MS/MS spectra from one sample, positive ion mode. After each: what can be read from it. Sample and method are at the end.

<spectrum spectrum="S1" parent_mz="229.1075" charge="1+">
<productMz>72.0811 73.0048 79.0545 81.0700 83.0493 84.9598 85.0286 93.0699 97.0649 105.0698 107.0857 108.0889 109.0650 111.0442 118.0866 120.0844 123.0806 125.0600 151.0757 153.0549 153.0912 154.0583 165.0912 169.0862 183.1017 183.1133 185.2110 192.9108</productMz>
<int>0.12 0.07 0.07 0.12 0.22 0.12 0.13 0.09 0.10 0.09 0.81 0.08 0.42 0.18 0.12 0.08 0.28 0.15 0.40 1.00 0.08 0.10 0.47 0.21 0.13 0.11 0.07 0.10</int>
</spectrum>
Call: Ion C11H17O5+, likely [M+H]+ of C11H16O5; structure open. tR 93 s.

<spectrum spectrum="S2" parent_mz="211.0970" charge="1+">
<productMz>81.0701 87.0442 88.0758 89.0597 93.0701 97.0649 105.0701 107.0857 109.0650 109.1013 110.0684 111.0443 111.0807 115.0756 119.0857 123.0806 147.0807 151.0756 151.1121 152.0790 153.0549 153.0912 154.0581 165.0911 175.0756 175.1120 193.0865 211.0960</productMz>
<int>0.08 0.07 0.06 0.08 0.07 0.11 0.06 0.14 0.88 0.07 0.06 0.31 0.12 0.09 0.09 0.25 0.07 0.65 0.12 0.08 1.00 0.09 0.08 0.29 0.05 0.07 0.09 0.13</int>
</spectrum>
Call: Ion C11H15O4+, likely [M+H]+ of C11H14O4; structure open. tR 128 s.

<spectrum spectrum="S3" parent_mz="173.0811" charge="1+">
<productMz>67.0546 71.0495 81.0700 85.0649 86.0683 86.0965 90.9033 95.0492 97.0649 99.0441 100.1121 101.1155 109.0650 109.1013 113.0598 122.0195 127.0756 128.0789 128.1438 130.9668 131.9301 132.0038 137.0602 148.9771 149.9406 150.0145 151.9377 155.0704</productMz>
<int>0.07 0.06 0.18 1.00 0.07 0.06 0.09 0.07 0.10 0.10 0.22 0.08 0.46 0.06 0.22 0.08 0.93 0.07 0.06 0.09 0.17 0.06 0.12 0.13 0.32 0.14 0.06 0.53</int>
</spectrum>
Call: Ion C8H13O4+, likely [M+H]+ of C8H12O4; structure open. tR 118 s.

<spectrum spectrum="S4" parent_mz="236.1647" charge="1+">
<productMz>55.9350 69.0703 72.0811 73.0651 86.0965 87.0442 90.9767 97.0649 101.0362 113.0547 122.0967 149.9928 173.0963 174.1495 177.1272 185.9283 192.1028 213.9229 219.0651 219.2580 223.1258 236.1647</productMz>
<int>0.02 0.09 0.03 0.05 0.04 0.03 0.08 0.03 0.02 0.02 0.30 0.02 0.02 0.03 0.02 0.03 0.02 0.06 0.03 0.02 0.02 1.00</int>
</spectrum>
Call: Ion formula C14H22NO2+; adduct and structure open. tR 120 s.
Structure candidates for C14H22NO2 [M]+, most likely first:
  6-(2,4,6-trimethylpyridin-1-ium-1-yl)hexanoic acid, Cc1cc(C)[n+](CCCCCC(=O)O)c(C)c1 27%
  other 73%

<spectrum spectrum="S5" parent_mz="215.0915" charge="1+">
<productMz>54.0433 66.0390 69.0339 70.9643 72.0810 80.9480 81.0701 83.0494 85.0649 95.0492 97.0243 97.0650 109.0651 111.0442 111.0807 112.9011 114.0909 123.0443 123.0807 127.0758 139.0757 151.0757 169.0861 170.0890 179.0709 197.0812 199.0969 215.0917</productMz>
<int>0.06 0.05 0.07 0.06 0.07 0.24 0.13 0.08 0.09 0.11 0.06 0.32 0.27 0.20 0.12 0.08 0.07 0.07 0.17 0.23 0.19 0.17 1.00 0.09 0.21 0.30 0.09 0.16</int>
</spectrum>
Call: Ion C10H15O5+, likely [M+H]+ of C10H14O5; structure open. tR 72 s.

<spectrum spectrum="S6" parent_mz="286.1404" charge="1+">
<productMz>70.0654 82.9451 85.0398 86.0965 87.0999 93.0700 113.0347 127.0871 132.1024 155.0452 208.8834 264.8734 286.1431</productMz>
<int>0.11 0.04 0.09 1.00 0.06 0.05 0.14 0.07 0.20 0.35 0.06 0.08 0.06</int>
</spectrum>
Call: Ion C12H20N3O5+, likely [M+H]+ of C12H19N3O5; structure open. Likely class: Carboxylic acids and derivatives. tR 89 s.
Structure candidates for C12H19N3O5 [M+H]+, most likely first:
  CC(C)CC(NC(=O)CCC1NC(=O)NC1=O)C(=O)O 26%
  other 74%

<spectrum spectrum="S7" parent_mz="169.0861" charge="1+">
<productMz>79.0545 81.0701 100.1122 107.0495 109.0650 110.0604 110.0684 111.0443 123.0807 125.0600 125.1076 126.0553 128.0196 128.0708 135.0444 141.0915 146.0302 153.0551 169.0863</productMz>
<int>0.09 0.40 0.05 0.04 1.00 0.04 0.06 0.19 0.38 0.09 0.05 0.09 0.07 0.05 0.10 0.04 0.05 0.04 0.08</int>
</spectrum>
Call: Ion formula C9H13O3+; adduct and structure open. tR 77 s.

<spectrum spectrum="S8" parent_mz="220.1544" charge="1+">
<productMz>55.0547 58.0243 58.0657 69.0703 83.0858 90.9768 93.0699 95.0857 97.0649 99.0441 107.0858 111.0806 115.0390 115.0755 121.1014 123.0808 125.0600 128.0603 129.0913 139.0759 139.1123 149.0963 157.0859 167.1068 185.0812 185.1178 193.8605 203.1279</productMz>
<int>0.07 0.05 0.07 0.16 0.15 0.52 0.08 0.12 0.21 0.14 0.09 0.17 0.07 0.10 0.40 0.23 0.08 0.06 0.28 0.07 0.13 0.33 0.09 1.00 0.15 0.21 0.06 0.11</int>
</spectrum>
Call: Fragment formulas: 167.1068 C10H15O2+, 149.0963 C10H13O+, 129.0913 C7H13O2+. Ion C10H22NO4+, likely [M+NH4]+ of C10H18O4; structure open. tR 96 s.

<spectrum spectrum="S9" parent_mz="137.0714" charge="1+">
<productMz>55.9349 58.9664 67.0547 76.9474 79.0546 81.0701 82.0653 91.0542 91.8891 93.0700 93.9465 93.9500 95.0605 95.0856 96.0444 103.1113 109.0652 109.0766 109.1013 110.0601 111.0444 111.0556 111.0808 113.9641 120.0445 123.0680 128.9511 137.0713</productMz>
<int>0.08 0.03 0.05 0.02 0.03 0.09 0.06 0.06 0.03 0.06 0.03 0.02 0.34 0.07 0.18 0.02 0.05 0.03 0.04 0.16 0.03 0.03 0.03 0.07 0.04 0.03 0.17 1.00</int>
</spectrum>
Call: Ion formula C7H9N2O+; adduct and structure open. tR 104 s.

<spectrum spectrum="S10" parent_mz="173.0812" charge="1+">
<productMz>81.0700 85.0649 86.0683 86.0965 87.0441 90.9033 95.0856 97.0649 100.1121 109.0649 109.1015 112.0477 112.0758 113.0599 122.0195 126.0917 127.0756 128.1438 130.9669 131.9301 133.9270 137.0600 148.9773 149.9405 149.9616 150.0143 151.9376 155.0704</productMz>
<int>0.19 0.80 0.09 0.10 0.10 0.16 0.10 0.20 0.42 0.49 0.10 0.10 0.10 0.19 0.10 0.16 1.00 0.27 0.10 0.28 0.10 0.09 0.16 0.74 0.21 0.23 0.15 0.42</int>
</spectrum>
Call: Ion C8H13O4+, likely [M+H]+ of C8H12O4; structure open. tR 96 s.

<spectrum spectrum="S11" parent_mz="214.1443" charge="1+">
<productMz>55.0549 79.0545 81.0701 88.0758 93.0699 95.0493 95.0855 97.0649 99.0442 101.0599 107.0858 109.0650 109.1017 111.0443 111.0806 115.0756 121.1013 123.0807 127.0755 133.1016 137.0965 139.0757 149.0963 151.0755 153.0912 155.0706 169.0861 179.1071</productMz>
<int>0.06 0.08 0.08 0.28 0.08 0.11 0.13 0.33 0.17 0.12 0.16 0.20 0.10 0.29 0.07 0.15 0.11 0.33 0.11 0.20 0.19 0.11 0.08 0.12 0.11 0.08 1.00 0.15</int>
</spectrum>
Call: Peaks explained: 169.0861 C9H13O3+, 111.0443 C6H7O2+, 109.0650 C7H9O+, 97.0649 C6H9O+. Ion formula C11H20NO3+; adduct and structure open. tR 127 s.

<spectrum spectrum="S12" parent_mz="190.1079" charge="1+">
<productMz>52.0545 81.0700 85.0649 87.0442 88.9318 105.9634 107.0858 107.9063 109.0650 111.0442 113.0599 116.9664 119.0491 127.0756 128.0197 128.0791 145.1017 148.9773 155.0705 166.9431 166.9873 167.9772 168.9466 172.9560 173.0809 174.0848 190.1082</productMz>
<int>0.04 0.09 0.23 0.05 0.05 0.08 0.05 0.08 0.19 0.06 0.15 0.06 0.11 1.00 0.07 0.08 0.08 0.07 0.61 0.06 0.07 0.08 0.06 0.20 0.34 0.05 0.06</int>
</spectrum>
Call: Ion C8H16NO4+, likely [M+NH4]+ of C8H12O4; structure open. tR 96 s.
Structure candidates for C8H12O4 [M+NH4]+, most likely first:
  CC1(CCC(=O)O)CCC(=O)O1 (in silico) 11%
  2-(7-oxooxepan-2-yl)acetic acid, O=C(O)CC1CCCCC(=O)O1 8%
  CC1(C)OC(=O)CC1CC(=O)O 4%
  2-(3,3-dimethyl-5-oxooxolan-2-yl)acetic acid, CC1(C)CC(=O)OC1CC(=O)O 4%
  other 73%

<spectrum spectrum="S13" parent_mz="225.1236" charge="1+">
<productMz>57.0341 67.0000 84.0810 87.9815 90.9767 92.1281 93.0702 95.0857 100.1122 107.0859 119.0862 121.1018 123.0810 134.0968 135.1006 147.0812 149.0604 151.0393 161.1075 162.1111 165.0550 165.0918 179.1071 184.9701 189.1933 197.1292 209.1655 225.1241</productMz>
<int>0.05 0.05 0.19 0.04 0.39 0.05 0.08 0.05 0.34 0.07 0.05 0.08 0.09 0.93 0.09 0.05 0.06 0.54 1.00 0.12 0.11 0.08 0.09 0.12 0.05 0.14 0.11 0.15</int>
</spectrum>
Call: Fragments: 197.1292 C10H17N2O2+, 161.1075 C10H13N2+, 151.0393 C8H7O3+, 134.0968 C9H12N+, 100.1122 C6H14N+, 84.0810 C5H10N+. Ion formula C11H17N2O3+; adduct and structure open. tR 78 s.
Structure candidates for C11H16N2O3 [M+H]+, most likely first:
  2-amino-6-(2-formylpyrrol-1-yl)hexanoic acid, NC(CCCCn1cccc1C=O)C(=O)O 10%
  other 90%

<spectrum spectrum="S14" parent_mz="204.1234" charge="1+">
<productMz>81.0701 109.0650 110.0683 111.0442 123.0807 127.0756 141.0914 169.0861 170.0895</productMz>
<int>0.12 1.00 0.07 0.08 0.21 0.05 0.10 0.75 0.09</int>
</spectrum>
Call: Ion formula C9H18NO4+; adduct and structure open. tR 99 s.

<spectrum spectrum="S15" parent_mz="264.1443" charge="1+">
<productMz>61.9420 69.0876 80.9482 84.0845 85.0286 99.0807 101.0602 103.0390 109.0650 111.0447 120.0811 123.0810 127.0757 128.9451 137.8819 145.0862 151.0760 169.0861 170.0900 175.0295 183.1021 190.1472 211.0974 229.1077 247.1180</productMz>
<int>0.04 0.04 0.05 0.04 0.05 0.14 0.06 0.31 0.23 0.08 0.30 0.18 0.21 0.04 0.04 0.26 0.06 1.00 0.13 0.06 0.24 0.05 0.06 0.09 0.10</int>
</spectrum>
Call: Peaks explained: 169.0861 C9H13O3+, 145.0862 C7H13O3+, 103.0390 C4H7O3+. Ion formula C11H22NO6+; adduct and structure open. tR 99 s.

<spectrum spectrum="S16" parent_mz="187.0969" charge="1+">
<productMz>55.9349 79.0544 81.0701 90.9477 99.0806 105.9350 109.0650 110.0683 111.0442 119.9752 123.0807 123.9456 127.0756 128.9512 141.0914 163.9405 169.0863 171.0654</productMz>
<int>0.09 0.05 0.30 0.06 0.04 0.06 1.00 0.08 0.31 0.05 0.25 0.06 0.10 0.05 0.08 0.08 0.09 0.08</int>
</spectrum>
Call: Ion C9H15O4+, likely [M+H]+ of C9H14O4; structure open. tR 90 s.

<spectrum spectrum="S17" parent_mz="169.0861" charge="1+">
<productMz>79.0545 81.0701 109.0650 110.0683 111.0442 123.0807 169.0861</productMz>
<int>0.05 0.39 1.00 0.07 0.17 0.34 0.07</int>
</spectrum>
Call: Ion formula C9H13O3+; adduct and structure open. tR 98 s.

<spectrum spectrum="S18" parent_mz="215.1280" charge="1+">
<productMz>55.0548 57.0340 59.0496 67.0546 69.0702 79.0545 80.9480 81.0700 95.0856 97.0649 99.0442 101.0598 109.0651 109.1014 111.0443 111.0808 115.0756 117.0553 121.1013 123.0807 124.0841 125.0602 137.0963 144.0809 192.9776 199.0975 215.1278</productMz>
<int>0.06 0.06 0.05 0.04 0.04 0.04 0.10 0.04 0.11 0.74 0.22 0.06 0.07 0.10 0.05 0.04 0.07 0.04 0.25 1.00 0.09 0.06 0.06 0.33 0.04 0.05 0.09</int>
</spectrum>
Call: Fragment formulas: 115.0756 C6H11O2+, 109.1014 C8H13+, 109.0651 C7H9O+, 99.0442 C5H7O2+, 97.0649 C6H9O+, 95.0856 C7H11+. Ion C11H19O4+, likely [M+H]+ of C11H18O4; structure open. tR 117 s.

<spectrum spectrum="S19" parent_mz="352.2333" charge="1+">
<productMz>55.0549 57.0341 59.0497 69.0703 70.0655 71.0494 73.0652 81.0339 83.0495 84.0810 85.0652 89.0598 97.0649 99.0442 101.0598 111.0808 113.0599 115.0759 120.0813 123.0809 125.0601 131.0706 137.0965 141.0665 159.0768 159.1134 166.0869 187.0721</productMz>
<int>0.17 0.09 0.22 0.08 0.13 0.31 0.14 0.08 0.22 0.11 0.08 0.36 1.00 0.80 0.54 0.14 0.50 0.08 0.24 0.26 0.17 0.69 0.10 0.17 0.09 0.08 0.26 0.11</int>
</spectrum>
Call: Ion formula C16H34NO7+; adduct and structure open. tR 122 s.

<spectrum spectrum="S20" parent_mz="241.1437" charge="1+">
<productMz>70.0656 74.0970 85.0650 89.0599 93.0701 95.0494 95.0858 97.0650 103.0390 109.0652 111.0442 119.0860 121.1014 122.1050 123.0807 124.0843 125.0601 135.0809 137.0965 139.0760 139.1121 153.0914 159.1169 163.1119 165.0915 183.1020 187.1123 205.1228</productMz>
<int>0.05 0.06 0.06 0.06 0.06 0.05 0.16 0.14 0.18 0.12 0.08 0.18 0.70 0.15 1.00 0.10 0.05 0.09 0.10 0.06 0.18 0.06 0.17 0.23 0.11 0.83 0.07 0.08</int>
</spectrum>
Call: Ion C13H21O4+, likely [M+H]+ of C13H20O4; structure open. tR 125 s.

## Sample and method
Organism or sample type: Mus musculus
MS platform: Q Exactive
Study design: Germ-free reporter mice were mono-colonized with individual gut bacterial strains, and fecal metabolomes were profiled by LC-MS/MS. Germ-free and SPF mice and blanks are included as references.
Treatment: mono-colonized with Parabacteroides goldsteinii
Material: feces
Study: Mono-Colonized GF Reporter Mice
Keywords: Germ-free, Mouse
Accession: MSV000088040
